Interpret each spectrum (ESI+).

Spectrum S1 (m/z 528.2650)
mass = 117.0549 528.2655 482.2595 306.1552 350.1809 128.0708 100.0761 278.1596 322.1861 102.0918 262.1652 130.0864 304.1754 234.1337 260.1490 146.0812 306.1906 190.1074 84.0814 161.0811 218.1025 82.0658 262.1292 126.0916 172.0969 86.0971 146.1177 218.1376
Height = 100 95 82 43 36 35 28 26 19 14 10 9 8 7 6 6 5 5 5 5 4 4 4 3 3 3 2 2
ion = [C5H9O3+] [C22H42NO13+ (precursor)] [C21H40NO11+ (loss of CH2O2)] [C13H24NO7+] [C15H28NO8+] [C6H10NO2+] [C5H10NO+] [C12H24NO6+] [C14H28NO7+] [C5H12NO+] [C12H24NO5+] [C6H12NO2+] [C14H26NO6+] [C10H20NO5+] [C12H22NO5+] [C6H12NO3+] [C14H28NO6+] [C8H16NO4+] [C5H10N+] [C7H13O4+] [C9H16NO5+] - - - - - - -
Call: The ion is C22H42NO13+. Likely class: Carboxylic acids and derivatives. RT = 248 s

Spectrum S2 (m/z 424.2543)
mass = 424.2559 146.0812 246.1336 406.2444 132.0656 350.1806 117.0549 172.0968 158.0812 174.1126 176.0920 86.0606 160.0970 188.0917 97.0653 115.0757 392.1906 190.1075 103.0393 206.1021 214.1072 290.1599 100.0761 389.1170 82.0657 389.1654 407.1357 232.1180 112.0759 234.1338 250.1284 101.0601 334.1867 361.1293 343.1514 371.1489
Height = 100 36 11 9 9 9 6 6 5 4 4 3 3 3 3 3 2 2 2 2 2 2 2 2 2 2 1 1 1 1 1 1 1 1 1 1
ion = [C19H38NO9+ (precursor)] [C6H12NO3+] [C11H20NO5+] [C19H36NO8+ (loss of H2O)] [C5H10NO3+] [C15H28NO8+ (loss of C4H10O)] [C5H9O3+] [C8H14NO3+] [C7H12NO3+] [C8H16NO3+] [C7H14NO4+] [C4H8NO+] [C7H14NO3+] [C8H14NO4+] [C6H9O+] [C6H11O2+] - [C8H16NO4+] [C4H7O3+] [C8H16NO5+] [C10H16NO4+] [C13H24NO6+] [C5H10NO+] - [C5H8N+] - - - - - - - - - - -
Call: Precursor ion composition C19H38NO9+; no structure assigned. RT = 247 s

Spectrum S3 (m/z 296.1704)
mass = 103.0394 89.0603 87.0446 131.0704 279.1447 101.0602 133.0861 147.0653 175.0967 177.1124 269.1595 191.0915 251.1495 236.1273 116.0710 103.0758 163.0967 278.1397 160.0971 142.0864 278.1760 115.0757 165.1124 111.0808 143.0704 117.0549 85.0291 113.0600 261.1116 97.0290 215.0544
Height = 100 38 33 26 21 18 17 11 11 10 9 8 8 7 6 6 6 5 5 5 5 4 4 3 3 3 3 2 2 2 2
ion = [C4H7O3+] [C4H9O2+] [C4H7O2+] [C6H11O3+] [C12H23O7+ (loss of NH3)] [C5H9O2+] [C6H13O3+] [C6H11O4+] [C8H15O4+] [C8H17O4+] [C11H25O7+ (loss of HCN)] [C8H15O5+] [C11H23O6+ (loss of CH3NO)] - - [C5H11O2+] [C7H15O4+] - [C7H14NO3+] - - - - - - - - - - - -
Call: The ion is C12H26NO7+. RT = 214 s

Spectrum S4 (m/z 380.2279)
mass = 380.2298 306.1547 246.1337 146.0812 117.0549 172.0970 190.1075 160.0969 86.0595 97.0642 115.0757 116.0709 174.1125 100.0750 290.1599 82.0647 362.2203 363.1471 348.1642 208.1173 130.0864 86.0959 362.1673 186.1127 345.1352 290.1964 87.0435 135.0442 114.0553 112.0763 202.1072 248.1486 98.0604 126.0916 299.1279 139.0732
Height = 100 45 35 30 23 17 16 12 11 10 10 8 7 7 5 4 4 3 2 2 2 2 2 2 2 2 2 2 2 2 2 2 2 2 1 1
ion = [C17H34NO8+ (precursor)] [C13H24NO7+ (loss of C4H10O)] [C11H20NO5+] [C6H12NO3+] [C5H9O3+] [C8H14NO3+] [C8H16NO4+] [C7H14NO3+] [C4H8NO+] [C6H9O+] [C6H11O2+] [C5H10NO2+] [C8H16NO3+] [C5H10NO+] [C13H24NO6+ (loss of C4H10O2)] [C5H8N+] - - - [C8H18NO5+] [C6H12NO2+] [C5H12N+] - [C9H16NO3+] - [C14H28NO5+ (loss of C3H6O3)] [C4H7O2+] - - - - - - - - -
Call: Ion formula probably C17H34NO8+. RT = 233 s

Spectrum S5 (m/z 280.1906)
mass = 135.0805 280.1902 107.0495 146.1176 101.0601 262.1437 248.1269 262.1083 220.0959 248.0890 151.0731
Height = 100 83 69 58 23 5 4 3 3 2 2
ion = [C9H11O+] [C16H26NO3+ (precursor)] [C7H7O+] [C7H16NO2+] [C5H9O2+] - - - - - -
Call: Ion C16H26NO3+, likely [M+H]+ of C16H25NO3; structure open. RT = 242 s

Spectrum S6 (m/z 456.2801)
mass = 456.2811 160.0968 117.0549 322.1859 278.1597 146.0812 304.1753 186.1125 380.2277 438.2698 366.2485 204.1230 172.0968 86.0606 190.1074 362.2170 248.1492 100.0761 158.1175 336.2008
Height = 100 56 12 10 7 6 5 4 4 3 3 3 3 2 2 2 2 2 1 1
ion = [C20H42NO10+ (precursor)] [C7H14NO3+] [C5H9O3+] [C14H28NO7+] [C12H24NO6+] [C6H12NO3+] - [C9H16NO3+] [C17H34NO8+ (loss of C3H8O2)] [C20H40NO9+ (loss of H2O)] [C17H36NO7+ (loss of C3H6O3)] [C9H18NO4+] [C8H14NO3+] [C4H8NO+] - - - - - -
Call: Ion formula probably C20H42NO10+. RT = 220 s

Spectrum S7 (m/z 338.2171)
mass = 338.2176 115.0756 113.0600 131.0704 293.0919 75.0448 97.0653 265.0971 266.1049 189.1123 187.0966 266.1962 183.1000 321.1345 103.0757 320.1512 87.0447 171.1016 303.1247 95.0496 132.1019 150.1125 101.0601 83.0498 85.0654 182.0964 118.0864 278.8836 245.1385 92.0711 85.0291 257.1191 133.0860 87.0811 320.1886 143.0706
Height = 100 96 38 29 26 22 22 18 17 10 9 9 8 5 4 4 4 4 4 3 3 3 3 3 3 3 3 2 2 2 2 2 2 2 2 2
ion = [C15H32NO7+ (precursor)] [C6H11O2+] [C6H9O2+] [C6H11O3+] - [C3H7O2+] [C6H9O+] - - [C9H17O4+] - [C12H28NO5+ (loss of C3H4O2)] - - [C5H11O2+] - [C4H7O2+] [C9H15O3+] - - - - - - - - - - - - - - - - - -
Call: Ion C15H32NO7+, likely [M+NH4]+ of C15H28O7; structure open. RT = 249 s.
Candidates for C15H28O7 [M+NH4]+, with the chance of each: 1,3-bis[(2,2-dimethyl-1,3-dioxan-5-yl)oxy]propan-2-ol, CC1(C)OCC(OCC(O)COC2COC(C)(C)OC2)CO1, p=0.20 | 1,3-bis[(2,2-dimethyl-1,3-dioxolan-4-yl)methoxy]propan-2-ol, CC1(C)OCC(COCC(O)COCC2COC(C)(C)O2)O1, p=0.11 | something else, p=0.69

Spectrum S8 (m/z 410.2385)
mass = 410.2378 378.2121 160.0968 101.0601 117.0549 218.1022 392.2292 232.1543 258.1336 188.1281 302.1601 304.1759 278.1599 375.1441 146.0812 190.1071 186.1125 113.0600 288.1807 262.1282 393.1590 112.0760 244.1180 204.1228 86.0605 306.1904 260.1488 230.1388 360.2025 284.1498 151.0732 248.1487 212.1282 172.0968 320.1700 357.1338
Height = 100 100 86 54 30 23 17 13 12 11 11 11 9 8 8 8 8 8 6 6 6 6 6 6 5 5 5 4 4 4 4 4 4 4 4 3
ion = [C18H36NO9+ (precursor)] [C17H32NO8+ (loss of CH4O)] [C7H14NO3+] [C5H9O2+] [C5H9O3+] [C9H16NO5+] [C18H34NO8+ (loss of H2O)] [C11H22NO4+] - [C9H18NO3+] - [C14H26NO6+] [C12H24NO6+] - [C6H12NO3+] [C8H16NO4+] [C9H16NO3+] [C6H9O2+] [C14H26NO5+] [C11H20NO6+] - [C6H10NO+] - [C9H18NO4+] [C4H8NO+] [C14H28NO6+] [C12H22NO5+] [C11H20NO4+] [C17H30NO7+ (loss of CH6O2)] - - - - - - -
Call: Level 4: C18H36NO9+. RT = 225 s

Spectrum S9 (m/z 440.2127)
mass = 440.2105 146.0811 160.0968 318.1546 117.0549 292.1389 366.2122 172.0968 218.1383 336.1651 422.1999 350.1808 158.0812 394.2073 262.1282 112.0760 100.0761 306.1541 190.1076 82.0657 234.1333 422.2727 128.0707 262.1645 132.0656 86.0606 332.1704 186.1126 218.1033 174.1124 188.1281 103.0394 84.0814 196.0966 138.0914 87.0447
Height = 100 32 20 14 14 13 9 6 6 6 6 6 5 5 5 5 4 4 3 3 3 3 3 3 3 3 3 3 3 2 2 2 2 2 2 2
ion = [C18H34NO11+ (precursor)] [C6H12NO3+] [C7H14NO3+] [C14H24NO7+] [C5H9O3+] [C12H22NO7+] [C16H32NO8+ (loss of C2H2O3)] [C8H14NO3+] [C10H20NO4+] [C14H26NO8+] - [C15H28NO8+ (loss of C3H6O3)] [C7H12NO3+] [C17H32NO9+ (loss of CH2O2)] [C11H20NO6+] [C6H10NO+] [C5H10NO+] [C13H24NO7+] [C8H16NO4+] [C5H8N+] [C10H20NO5+] - [C6H10NO2+] [C12H24NO5+] [C5H10NO3+] [C4H8NO+] [C15H26NO7+] [C9H16NO3+] [C9H16NO5+] [C8H16NO3+] [C9H18NO3+] [C4H7O3+] [C5H10N+] [C10H14NO3+] [C8H12NO+] [C4H7O2+]
Call: Ion C18H34NO11+, likely [M+H]+ of C18H33NO11; structure open. RT = 222 s

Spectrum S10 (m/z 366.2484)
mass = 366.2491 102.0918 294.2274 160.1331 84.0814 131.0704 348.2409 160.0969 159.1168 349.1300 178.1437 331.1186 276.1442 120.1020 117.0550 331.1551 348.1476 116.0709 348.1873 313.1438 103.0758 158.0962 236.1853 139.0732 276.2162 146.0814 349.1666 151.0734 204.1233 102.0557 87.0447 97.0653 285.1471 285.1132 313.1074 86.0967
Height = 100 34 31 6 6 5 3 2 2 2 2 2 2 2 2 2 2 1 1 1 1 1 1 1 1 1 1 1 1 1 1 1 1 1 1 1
ion = [C17H36NO7+ (precursor)] [C5H12NO+] [C14H32NO5+ (loss of C3H4O2)] [C8H18NO2+] [C5H10N+] [C6H11O3+] - [C7H14NO3+] [C12H15+] - [C8H20NO3+] - - [C5H14NO2+] [C5H9O3+] - - [C5H10NO2+] - - - - - - - - - - - - - - - - - -
Call: Ion formula probably C17H36NO7+. RT = 245 s

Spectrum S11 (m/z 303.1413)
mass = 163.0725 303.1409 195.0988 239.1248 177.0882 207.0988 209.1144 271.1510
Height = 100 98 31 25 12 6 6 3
ion = - [C12H24NaO7+ (precursor)] [C9H16NaO3+] [C11H20NaO4+ (loss of CH2O2 + H2O)] - - [C10H18NaO3+ (loss of C2H6O4)] -
Call: Ion C12H24NaO7+, likely [M+Na]+ of C12H24O7; structure open. Another ion of the same compound would help confirm this. RT = 251 s

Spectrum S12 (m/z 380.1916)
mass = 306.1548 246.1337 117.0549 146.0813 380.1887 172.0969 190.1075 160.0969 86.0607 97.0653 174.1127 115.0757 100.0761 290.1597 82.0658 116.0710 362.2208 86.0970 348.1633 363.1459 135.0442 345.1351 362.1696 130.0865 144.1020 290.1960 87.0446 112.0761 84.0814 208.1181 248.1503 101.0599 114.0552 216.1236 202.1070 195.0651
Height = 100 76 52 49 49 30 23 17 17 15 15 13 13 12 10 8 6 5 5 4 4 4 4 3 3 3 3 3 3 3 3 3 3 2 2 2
ion = [C13H24NO7+ (loss of C3H6O2)] [C11H20NO5+] [C5H9O3+] [C6H12NO3+] [C16H30NO9+ (precursor)] [C8H14NO3+] [C8H16NO4+] [C7H14NO3+] [C4H8NO+] [C6H9O+] [C8H16NO3+] [C6H11O2+] [C5H10NO+] [C13H24NO6+ (loss of C3H6O3)] [C5H8N+] [C5H10NO2+] - [C5H12N+] - - [C8H7O2+] - - - - - - - - - - - - - - -
Call: Ion C16H30NO9+, likely [M+H]+ of C16H29NO9; structure open. RT = 232 s

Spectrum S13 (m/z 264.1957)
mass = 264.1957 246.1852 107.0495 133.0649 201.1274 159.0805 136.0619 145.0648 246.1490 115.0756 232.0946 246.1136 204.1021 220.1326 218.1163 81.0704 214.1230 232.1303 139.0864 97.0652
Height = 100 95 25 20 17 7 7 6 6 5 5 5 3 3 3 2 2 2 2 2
ion = [C16H26NO2+ (precursor)] [C16H24NO+ (loss of H2O)] - [C9H9O+] [C14H17O+ (loss of C2H9NO)] - - [C10H9O+] - - - - - - - - - - - -
Call: C16H25NO2, [M+H]+: Desvenlafaxine or an isomer (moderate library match). CN(C)CC(c1ccc(O)cc1)C1(O)CCCCC1. Compound class: Organic oxygen compounds / Organooxygen compounds. RT = 258 s

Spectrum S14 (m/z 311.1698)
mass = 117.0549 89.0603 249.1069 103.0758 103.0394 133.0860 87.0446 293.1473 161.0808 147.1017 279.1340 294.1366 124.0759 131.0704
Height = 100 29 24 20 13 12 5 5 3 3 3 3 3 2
ion = [C5H9O3+] [C4H9O2+] - [C5H11O2+] [C4H7O3+] [C6H13O3+] [C4H7O2+] - - - - - - -
Call: The ion is C13H27O8+. Likely class: Carboxylic acids and derivatives. RT = 221 s

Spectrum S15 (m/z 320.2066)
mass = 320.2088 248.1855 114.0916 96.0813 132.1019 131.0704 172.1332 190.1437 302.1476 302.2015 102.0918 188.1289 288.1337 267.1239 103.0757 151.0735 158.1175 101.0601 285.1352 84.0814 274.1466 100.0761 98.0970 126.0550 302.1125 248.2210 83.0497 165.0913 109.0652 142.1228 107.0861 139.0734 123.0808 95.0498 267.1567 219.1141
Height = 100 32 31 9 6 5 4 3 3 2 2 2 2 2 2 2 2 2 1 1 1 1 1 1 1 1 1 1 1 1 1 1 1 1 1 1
ion = [C15H30NO6+ (precursor)] [C12H26NO4+ (loss of C3H4O2)] [C6H12NO+] [C6H10N+] [C6H14NO2+] [C6H11O3+] [C9H18NO2+] [C9H20NO3+] - - [C5H12NO+] [C9H18NO3+] - - [C5H11O2+] - [C8H16NO2+] [C5H9O2+] - [C5H10N+] - - - - - - - - - - - - - - - -
Call: The ion is C15H30NO6+. RT = 224 s

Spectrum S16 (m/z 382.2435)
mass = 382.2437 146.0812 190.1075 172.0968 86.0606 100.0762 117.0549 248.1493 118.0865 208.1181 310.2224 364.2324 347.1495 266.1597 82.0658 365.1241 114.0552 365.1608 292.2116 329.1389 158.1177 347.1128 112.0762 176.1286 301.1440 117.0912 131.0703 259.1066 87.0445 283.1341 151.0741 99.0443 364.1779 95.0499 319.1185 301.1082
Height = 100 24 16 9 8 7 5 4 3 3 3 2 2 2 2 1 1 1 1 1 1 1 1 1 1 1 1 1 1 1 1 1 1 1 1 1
ion = [C17H36NO8+ (precursor)] [C6H12NO3+] [C8H16NO4+] [C8H14NO3+] [C4H8NO+] [C5H10NO+] [C5H9O3+] [C11H22NO5+] [C5H12NO2+] [C8H18NO5+] [C14H32NO6+ (loss of C3H4O2)] [C17H34NO7+ (loss of H2O)] - [C11H24NO6+] [C5H8N+] - [C5H8NO2+] - [C14H30NO5+ (loss of C3H6O3)] - [C8H16NO2+] - [C6H10NO+] [C8H18NO3+] - - - - - - - - - - - -
Call: Precursor ion composition C17H36NO8+; no structure assigned. RT = 240 s

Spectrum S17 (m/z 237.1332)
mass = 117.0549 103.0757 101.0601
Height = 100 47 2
ion = [C5H9O3+] [C5H11O2+] -
Call: Ion C10H21O6+, likely [M+H]+ of C10H20O6; structure open. Likely class: Carboxylic acids and derivatives. RT = 228 s.
Candidates for C10H20O6 [M+H]+, with the chance of each: methyl 2-[2-[2-(2-methoxyethoxy)ethoxy]ethoxy]acetate, COCCOCCOCCOCC(=O)OC, p=0.39 | 2-[2-(2-methoxyethoxy)ethoxy]ethyl 2-methoxyacetate, COCCOCCOCCOC(=O)COC, p=0.24 | something else, p=0.37

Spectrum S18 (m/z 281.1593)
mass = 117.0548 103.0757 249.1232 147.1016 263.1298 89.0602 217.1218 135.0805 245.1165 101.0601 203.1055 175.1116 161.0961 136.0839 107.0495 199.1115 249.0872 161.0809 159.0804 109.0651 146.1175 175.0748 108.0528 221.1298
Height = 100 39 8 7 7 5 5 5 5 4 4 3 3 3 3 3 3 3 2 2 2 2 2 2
ion = [C5H9O3+] [C5H11O2+] - [C7H15O3+] - [C4H9O2+] - [C9H11O+] - - - - - - - - - - - - - - - -
Call: Ion C12H25O7+, likely [M+H]+ of C12H24O7; structure open. Likely class: Carboxylic acids and derivatives. RT = 252 s

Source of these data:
Source given for the study: environmental samples
MS platform: Q Exactive
Preparation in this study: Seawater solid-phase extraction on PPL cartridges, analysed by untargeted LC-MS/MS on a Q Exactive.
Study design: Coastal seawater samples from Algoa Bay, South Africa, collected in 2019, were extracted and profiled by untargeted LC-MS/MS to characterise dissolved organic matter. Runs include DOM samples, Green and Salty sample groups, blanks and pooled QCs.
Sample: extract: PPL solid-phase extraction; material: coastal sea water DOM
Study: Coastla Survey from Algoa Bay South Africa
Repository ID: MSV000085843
